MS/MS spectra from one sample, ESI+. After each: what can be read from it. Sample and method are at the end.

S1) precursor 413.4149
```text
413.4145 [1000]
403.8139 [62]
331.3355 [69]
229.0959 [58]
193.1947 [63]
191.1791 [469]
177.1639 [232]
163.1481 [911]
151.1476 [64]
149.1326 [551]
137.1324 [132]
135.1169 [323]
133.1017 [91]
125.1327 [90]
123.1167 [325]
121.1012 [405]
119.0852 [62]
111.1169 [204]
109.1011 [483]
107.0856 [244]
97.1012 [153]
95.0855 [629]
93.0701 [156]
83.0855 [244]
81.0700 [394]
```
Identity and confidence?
Composition C30H53+; not identified further. (p = 0.94). Elutes at 7.1 min.
Peak assignments: 413.4145 C30H53+ (precursor); 331.3355 C24H43+; 193.1947 C14H25+; 191.1791 C14H23+; 177.1639 C13H21+; 163.1481 C12H19+; 151.1476 C11H19+; 149.1326 C11H17+; 137.1324 C10H17+; 135.1169 C10H15+; 133.1017 C10H13+; 125.1327 C9H17+; 123.1167 C9H15+; 121.1012 C9H13+; 119.0852 C9H11+; 111.1169 C8H15+; 109.1011 C8H13+; 107.0856 C8H11+; 97.1012 C7H13+; 95.0855 C7H11+; 93.0701 C7H9+; 83.0855 C6H11+; 81.0700 C6H9+

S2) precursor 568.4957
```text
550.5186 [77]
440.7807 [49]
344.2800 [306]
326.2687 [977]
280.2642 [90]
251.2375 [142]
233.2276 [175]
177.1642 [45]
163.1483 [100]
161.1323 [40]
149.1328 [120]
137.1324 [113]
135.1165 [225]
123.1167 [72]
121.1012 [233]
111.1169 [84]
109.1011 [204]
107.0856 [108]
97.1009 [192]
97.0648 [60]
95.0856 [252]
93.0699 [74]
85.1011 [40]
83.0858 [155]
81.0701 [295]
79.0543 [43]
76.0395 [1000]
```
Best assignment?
Ion C34H66NO5+, likely [M+H]+ of C34H65NO5; structure open. Class: Carboxylic acids and derivatives. (p = 1.00). Elutes at 11.3 min.
Ranked candidates for C34H65NO5 [M+H]+: CC(C)CCCCCCCCCCCC(=O)OC(CCCCCCCCCCCC(C)C)CC(=O)NCC(=O)O, p=0.48; none of these, p=0.52
Peak assignments: 344.2800 C19H38NO4+; 326.2687 C19H36NO3+; 280.2642 C18H34NO+; 251.2375 C17H31O+; 233.2276 C17H29+; 177.1642 C13H21+; 163.1483 C12H19+; 161.1323 C12H17+; 149.1328 C11H17+; 137.1324 C10H17+; 135.1165 C10H15+; 123.1167 C9H15+; 121.1012 C9H13+; 111.1169 C8H15+; 109.1011 C8H13+; 107.0856 C8H11+; 97.1009 C7H13+; 97.0648 C6H9O+; 95.0856 C7H11+; 93.0699 C7H9+; 85.1011 C6H13+; 83.0858 C6H11+; 81.0701 C6H9+; 79.0543 C6H7+; 76.0395 C2H6NO2+

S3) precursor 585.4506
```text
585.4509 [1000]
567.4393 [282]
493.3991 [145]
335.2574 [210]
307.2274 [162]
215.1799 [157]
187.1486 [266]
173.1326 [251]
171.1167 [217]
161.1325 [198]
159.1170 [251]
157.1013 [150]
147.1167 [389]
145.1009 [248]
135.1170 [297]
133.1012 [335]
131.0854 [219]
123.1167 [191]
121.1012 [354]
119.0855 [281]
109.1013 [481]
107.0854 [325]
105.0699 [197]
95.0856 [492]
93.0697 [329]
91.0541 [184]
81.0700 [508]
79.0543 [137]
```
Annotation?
Composition C37H61O5+; not identified further. (p = 0.96). Elutes at 9.1 min.
Peak assignments: 585.4509 C37H61O5+ (precursor); 567.4393 C37H59O4+; 335.2574 C21H35O3+; 307.2274 C19H31O3+; 215.1799 C16H23+; 187.1486 C14H19+; 173.1326 C13H17+; 171.1167 C13H15+; 161.1325 C12H17+; 159.1170 C12H15+; 157.1013 C12H13+; 147.1167 C11H15+; 145.1009 C11H13+; 135.1170 C10H15+; 133.1012 C10H13+; 131.0854 C10H11+; 123.1167 C9H15+; 121.1012 C9H13+; 119.0855 C9H11+; 109.1013 C8H13+; 107.0854 C8H11+; 105.0699 C8H9+; 95.0856 C7H11+; 93.0697 C7H9+; 91.0541 C7H7+; 81.0700 C6H9+; 79.0543 C6H7+

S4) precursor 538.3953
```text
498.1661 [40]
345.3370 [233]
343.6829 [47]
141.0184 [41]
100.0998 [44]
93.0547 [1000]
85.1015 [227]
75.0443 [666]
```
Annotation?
Ion C27H56NO9+, likely [M+NH4]+ of C27H52O9; structure open. Class: Organooxygen compounds. (p = 0.99). Elutes at 6.7 min.
Ranked candidates for C27H52O9 [M+NH4]+: CCCCCCCCCCCCCCCCCCOCC(O)COC1OC(C(=O)O)C(O)C(O)C1O (in silico), p=0.14; CCCCCCCCCCCCCCCCCCOCC(CO)OC1OC(C(=O)O)C(O)C(O)C1O (in silico), p=0.03; none of these, p=0.83
Peak assignments: 345.3370 C21H45O3+; 141.0184 C6H5O4+; 93.0547 C3H9O3+; 85.1015 C6H13+; 75.0443 C3H7O2+

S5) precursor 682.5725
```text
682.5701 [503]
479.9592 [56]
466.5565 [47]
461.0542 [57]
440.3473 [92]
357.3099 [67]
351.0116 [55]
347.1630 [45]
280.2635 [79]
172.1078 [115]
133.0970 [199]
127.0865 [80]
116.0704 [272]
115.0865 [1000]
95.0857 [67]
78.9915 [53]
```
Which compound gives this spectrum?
Ion C39H76N3O6+, likely [M+H]+ of C39H75N3O6; structure open. Class: Carboxylic acids and derivatives. (p = 0.91). Elutes at 10.1 min.
Ranked candidates for C39H75N3O6 [M+H]+: CC(C)CCCCCCCCCCCC(=O)OC(CCCCCCCCCCCC(C)C)CC(=O)NCC(=O)NC(CCCN)C(=O)O (in silico), p=0.21; none of these, p=0.79
Peak assignments: 682.5701 C39H76N3O6+ (precursor); 440.3473 C24H46N3O4+; 357.3099 C20H41N2O3+; 280.2635 C18H34NO+; 172.1078 C7H14N3O2+; 133.0970 C5H13N2O2+; 127.0865 C6H11N2O+; 116.0704 C5H10NO2+; 115.0865 C5H11N2O+; 95.0857 C7H11+

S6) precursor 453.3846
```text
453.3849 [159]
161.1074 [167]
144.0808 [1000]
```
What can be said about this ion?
C30H48N2O, seen as [M+H]+: FA 20:1 amide of tryptamine. Double-bond position and branching are not determined. Compound class: N-acyl amide. Elutes at 8.8 min.
Peak assignments: 453.3849 C30H49N2O+ (precursor); 161.1074 C10H13N2+; 144.0808 C10H10N+

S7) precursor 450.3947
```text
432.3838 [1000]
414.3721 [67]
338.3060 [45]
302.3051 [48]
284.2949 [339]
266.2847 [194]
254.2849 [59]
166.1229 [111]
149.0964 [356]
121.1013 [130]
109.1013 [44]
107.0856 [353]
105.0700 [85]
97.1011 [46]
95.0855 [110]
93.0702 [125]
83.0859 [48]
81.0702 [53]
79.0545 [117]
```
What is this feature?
[M+H]+ of Cer 28:3;O2, C28H51NO3. (p = 0.93). Elutes at 10.4 min.
Peak assignments: 432.3838 C28H50NO2+; 414.3721 C28H48NO+; 338.3060 C21H40NO2+; 302.3051 C18H40NO2+; 284.2949 C18H38NO+; 266.2847 C18H36N+; 254.2849 C17H36N+; 166.1229 C10H16NO+; 149.0964 C10H13O+; 121.1013 C9H13+; 109.1013 C8H13+; 107.0856 C8H11+; 105.0700 C8H9+; 97.1011 C7H13+; 95.0855 C7H11+; 93.0702 C7H9+; 83.0859 C6H11+; 81.0702 C6H9+; 79.0545 C6H7+

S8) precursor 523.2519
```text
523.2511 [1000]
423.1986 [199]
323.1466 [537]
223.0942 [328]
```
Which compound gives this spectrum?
Ion C25H40NaO10+, likely [M+Na]+ of C25H40O10; structure open. (p = 0.97). Elutes at 5.9 min.
Ranked candidates for C25H40O10 [M+Na]+: CCC1CC(=O)OC(CC)CC(=O)OC(CC)CC(=O)OC(CC)CC(=O)OC(CC)CC(=O)O1, p=0.24; CC1OC(=O)C(C)C(C)OC(=O)C(C)C(C)OC(=O)C(C)C(C)OC(=O)C(C)C(C)OC(=O)C1C (in silico), p=0.05; CCCC1OC(=O)C(CCC)OC(=O)C(CCC)OC(=O)C(CCC)OC(=O)C(CCC)OC1=O (in silico), p=0.03; none of these, p=0.68
Peak assignments: 523.2511 C25H40NaO10+ (precursor); 423.1986 C20H32NaO8+; 323.1466 C15H24NaO6+; 223.0942 C10H16NaO4+

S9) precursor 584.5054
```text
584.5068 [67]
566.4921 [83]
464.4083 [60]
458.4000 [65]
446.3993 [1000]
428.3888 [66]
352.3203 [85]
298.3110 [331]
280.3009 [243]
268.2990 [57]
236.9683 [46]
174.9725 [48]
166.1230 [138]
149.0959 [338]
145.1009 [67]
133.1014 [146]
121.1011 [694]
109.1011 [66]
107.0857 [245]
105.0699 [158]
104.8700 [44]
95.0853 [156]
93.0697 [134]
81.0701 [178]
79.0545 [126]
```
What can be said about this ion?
C38H66NO3+ fits the precursor and fragments; [M+H]+ of C38H65NO3. Structure not assigned. Elutes at 10.6 min.
Peak assignments: 584.5068 C38H66NO3+ (precursor); 566.4921 C38H64NO2+; 464.4083 C29H54NO3+; 458.4000 C30H52NO2+; 446.3993 C29H52NO2+; 428.3888 C29H50NO+; 352.3203 C22H42NO2+; 298.3110 C19H40NO+; 280.3009 C19H38N+; 268.2990 C18H38N+; 166.1230 C10H16NO+; 149.0959 C10H13O+; 145.1009 C11H13+; 133.1014 C10H13+; 121.1011 C9H13+; 109.1011 C8H13+; 107.0857 C8H11+; 105.0699 C8H9+; 95.0853 C7H11+; 93.0697 C7H9+; 81.0701 C6H9+; 79.0545 C6H7+

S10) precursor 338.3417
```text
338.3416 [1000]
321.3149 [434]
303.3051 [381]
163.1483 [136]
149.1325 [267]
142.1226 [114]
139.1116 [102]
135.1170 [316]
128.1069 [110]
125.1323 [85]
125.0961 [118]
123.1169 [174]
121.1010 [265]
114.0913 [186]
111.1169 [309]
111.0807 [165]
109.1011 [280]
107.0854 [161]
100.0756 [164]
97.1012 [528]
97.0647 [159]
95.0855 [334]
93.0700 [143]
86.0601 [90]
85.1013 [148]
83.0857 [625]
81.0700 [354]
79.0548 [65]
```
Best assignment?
Ion C22H44NO+, likely [M+H]+ of C22H43NO; structure open. (p = 0.96). Elutes at 9.1 min.
Peak assignments: 338.3416 C22H44NO+ (precursor); 321.3149 C22H41O+; 303.3051 C22H39+; 163.1483 C12H19+; 149.1325 C11H17+; 142.1226 C8H16NO+; 139.1116 C9H15O+; 135.1170 C10H15+; 128.1069 C7H14NO+; 125.1323 C9H17+; 125.0961 C8H13O+; 123.1169 C9H15+; 121.1010 C9H13+; 114.0913 C6H12NO+; 111.1169 C8H15+; 111.0807 C7H11O+; 109.1011 C8H13+; 107.0854 C8H11+; 100.0756 C5H10NO+; 97.1012 C7H13+; 97.0647 C6H9O+; 95.0855 C7H11+; 93.0700 C7H9+; 86.0601 C4H8NO+; 85.1013 C6H13+; 83.0857 C6H11+; 81.0700 C6H9+; 79.0548 C6H7+

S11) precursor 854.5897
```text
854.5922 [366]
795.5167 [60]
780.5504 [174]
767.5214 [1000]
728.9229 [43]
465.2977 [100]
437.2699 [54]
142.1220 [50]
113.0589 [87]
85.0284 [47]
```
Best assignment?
Ion formula probably C52H81NNaO7+. Elutes at 10.1 min.
Peak assignments: 854.5922 C52H81NNaO7+ (precursor); 795.5167 C49H72NaO7+; 780.5504 C49H75NNaO5+; 437.2699 C28H37O4+; 142.1220 C8H16NO+; 113.0589 C6H9O2+; 85.0284 C4H5O2+

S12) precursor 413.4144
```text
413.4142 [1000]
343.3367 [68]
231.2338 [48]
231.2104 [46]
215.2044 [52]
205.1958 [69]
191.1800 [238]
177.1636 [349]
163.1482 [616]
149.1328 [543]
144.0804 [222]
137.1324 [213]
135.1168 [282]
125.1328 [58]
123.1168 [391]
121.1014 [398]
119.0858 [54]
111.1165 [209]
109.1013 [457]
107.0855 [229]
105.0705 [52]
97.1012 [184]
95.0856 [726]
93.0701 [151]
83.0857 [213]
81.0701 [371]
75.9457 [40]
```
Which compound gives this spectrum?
Composition C30H53+; not identified further. Possibly formed in the source. (p = 0.94). Elutes at 8.5 min.
Peak assignments: 413.4142 C30H53+ (precursor); 343.3367 C25H43+; 231.2104 C17H27+; 205.1958 C15H25+; 191.1800 C14H23+; 177.1636 C13H21+; 163.1482 C12H19+; 149.1328 C11H17+; 137.1324 C10H17+; 135.1168 C10H15+; 125.1328 C9H17+; 123.1168 C9H15+; 121.1014 C9H13+; 119.0858 C9H11+; 111.1165 C8H15+; 109.1013 C8H13+; 107.0855 C8H11+; 105.0705 C8H9+; 97.1012 C7H13+; 95.0856 C7H11+; 93.0701 C7H9+; 83.0857 C6H11+; 81.0701 C6H9+

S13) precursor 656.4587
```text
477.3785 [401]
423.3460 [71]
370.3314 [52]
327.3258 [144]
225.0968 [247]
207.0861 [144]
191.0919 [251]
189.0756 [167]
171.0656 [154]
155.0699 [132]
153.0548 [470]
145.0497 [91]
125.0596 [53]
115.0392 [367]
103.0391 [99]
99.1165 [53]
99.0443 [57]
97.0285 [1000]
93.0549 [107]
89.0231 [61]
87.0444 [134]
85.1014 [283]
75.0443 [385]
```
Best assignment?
Ion C32H66NO12+, likely [M+NH4]+ of C32H62O12; structure open. (p = 0.98). Elutes at 5.6 min.
Peak assignments: 477.3785 C26H53O7+; 370.3314 C22H44NO3+; 327.3258 C21H43O2+; 225.0968 C8H17O7+; 207.0861 C8H15O6+; 191.0919 C8H15O5+; 189.0756 C8H13O5+; 171.0656 C8H11O4+; 155.0699 C8H11O3+; 153.0548 C8H9O3+; 145.0497 C6H9O4+; 125.0596 C7H9O2+; 115.0392 C5H7O3+; 103.0391 C4H7O3+; 99.1165 C7H15+; 99.0443 C5H7O2+; 97.0285 C5H5O2+; 93.0549 C3H9O3+; 89.0231 C3H5O3+; 87.0444 C4H7O2+; 85.1014 C6H13+; 75.0443 C3H7O2+

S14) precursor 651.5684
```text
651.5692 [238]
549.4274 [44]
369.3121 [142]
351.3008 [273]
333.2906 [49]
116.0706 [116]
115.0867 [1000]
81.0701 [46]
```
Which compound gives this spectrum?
Ion C39H75N2O5+, likely [M+H]+ of C39H74N2O5; structure open. Class: Carboxylic acids and derivatives. (p = 0.95). Elutes at 11.1 min.
Ranked candidates for C39H74N2O5 [M+H]+: CCCCCCCCC=CCCCCCCCC(=O)OC(CCCCCCCCCCCCC)CC(=O)NC(CCCN)C(=O)O (in silico), p=0.09; CCCCCCCCC=CCCCCCCCC(=O)OC(CCCCCCCC)CCCCCCC(=O)NC(CCCN)C(=O)O, p=0.07; none of these, p=0.84
Peak assignments: 651.5692 C39H75N2O5+ (precursor); 369.3121 C21H41N2O3+; 351.3008 C21H39N2O2+; 333.2906 C21H37N2O+; 116.0706 C5H10NO2+; 115.0867 C5H11N2O+; 81.0701 C6H9+

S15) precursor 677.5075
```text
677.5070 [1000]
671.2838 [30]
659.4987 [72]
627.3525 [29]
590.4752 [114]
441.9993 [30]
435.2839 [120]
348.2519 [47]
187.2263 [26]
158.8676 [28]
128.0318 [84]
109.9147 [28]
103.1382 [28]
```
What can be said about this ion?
Ion C37H70N2NaO7+, likely [M+Na]+ of C37H70N2O7; structure open. (p = 0.95). Elutes at 10.8 min.
Ranked candidates for C37H70N2O7 [M+Na]+: CC(C)CCCCCCCCCCCC(=O)OC(CCCCCCCCCCCC(C)C)CC(=O)NCC(=O)NC(CO)C(=O)O, p=0.50; NAGlySer 15:0/17:0, CCCCCCCCCCCCCCC(=O)OC(CCCCCCCC)CCCCCCCC(=O)NCC(=O)NC(CO)C(=O)O, p=0.11; CCCC(C)CCCCCCCCCC(CC(=O)NCC(=O)NC(CO)C(=O)O)OC(=O)CCCCCCCCCCCC(C)C, p=0.04; none of these, p=0.35
Peak assignments: 677.5070 C37H70N2NaO7+ (precursor); 659.4987 C37H68N2NaO6+; 435.2839 C22H40N2NaO5+; 128.0318 C3H7NNaO3+

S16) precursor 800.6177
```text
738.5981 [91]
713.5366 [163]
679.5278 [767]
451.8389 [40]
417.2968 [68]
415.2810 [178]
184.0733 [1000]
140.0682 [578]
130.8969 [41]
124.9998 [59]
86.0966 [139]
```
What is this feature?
Level 4: C45H87NO8P+. Elutes at 9.8 min.
Peak assignments: 713.5366 C40H76NO7P+•; 679.5278 C37H76O8P+; 415.2810 C19H44O7P+; 184.0733 C5H15NO4P+; 124.9998 C2H6O4P+; 86.0966 C5H12N+

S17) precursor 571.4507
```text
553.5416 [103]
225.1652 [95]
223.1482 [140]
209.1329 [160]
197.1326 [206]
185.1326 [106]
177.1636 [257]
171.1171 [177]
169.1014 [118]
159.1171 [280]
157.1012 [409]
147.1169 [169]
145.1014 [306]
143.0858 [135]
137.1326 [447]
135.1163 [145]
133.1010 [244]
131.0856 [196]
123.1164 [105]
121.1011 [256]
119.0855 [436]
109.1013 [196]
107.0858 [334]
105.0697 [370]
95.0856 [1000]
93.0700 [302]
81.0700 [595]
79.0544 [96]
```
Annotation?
Ion C40H59O2+, likely [M+H]+ of C40H58O2; structure open. Class: Prenol lipids. (p = 0.81). Elutes at 11.3 min.
Peak assignments: 225.1652 C17H21+; 223.1482 C17H19+; 209.1329 C16H17+; 197.1326 C15H17+; 185.1326 C14H17+; 177.1636 C13H21+; 171.1171 C13H15+; 169.1014 C13H13+; 159.1171 C12H15+; 157.1012 C12H13+; 147.1169 C11H15+; 145.1014 C11H13+; 143.0858 C11H11+; 137.1326 C10H17+; 135.1163 C10H15+; 133.1010 C10H13+; 131.0856 C10H11+; 123.1164 C9H15+; 121.1011 C9H13+; 119.0855 C9H11+; 109.1013 C8H13+; 107.0858 C8H11+; 105.0697 C8H9+; 95.0856 C7H11+; 93.0700 C7H9+; 81.0700 C6H9+; 79.0544 C6H7+

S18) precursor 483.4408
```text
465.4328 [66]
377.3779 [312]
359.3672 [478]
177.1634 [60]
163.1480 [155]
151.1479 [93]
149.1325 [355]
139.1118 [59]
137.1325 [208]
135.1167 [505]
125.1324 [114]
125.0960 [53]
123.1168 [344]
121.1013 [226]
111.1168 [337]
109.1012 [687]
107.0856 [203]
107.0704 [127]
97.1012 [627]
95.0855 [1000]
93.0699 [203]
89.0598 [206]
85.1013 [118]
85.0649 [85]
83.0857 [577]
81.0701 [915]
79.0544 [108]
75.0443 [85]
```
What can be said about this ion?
Ion C30H59O4+, likely [M+H]+ of C30H58O4; structure open. Class: Glycerolipids. (p = 0.87). Elutes at 10.1 min.
Peak assignments: 465.4328 C30H57O3+; 377.3779 C26H49O+; 177.1634 C13H21+; 163.1480 C12H19+; 151.1479 C11H19+; 149.1325 C11H17+; 139.1118 C9H15O+; 137.1325 C10H17+; 135.1167 C10H15+; 125.1324 C9H17+; 125.0960 C8H13O+; 123.1168 C9H15+; 121.1013 C9H13+; 111.1168 C8H15+; 109.1012 C8H13+; 107.0856 C8H11+; 107.0704 C4H11O3+; 97.1012 C7H13+; 95.0855 C7H11+; 93.0699 C7H9+; 85.1013 C6H13+; 85.0649 C5H9O+; 83.0857 C6H11+; 81.0701 C6H9+; 79.0544 C6H7+; 75.0443 C3H7O2+

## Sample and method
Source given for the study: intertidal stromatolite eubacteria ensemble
Mass spectrometer: Q Exactive
Preparation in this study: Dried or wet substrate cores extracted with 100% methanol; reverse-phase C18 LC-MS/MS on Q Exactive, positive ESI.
Time: day 1
Material: stromatolite substrate core
Core depth: top
Extract: methanol (100%)
Setting: Middle of pool
Method: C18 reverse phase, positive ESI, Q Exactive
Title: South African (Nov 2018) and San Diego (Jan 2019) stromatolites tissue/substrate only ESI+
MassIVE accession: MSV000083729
